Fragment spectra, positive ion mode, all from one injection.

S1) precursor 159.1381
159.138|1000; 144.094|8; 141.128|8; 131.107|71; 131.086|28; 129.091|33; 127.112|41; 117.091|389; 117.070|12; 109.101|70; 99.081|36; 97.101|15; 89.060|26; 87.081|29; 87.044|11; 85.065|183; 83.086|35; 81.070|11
Assigned ions: 131.107 C7H15O2+, 117.091 C6H13O2+, 109.101 C8H13+, 85.065 C5H9O+. Ion formula C9H19O2+; adduct and structure open. (p = 1.00). RT = 10.2 min

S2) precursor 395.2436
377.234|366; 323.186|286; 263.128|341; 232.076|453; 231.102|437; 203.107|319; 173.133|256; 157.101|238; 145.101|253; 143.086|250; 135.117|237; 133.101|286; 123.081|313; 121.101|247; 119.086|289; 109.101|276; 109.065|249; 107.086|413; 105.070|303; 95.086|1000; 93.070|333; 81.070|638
Main product ions: 95.086 C7H11+, 81.070 C6H9+. Ion formula C22H35O6+; adduct and structure open. (p = 0.97). RT = 10.3 min

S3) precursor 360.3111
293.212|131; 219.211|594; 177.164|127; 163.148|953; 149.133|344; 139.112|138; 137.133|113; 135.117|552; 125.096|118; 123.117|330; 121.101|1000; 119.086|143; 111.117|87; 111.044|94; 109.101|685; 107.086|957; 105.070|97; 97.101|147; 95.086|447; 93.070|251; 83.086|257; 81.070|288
Fragment formulas: 163.148 C12H19+, 135.117 C10H15+, 121.101 C9H13+, 109.101 C8H13+, 107.086 C8H11+, 95.086 C7H11+. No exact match. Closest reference: MG 16:1 ([M+NH4]+ 346.2952), shifted by +14.0157 (+CH2). Ion C20H42NO4+, neutral C20H38O4. The formula is firmer than the structure. RT = 10.3 min

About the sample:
Source given for the study: environmental samples
Acquired on: Q Exactive
Study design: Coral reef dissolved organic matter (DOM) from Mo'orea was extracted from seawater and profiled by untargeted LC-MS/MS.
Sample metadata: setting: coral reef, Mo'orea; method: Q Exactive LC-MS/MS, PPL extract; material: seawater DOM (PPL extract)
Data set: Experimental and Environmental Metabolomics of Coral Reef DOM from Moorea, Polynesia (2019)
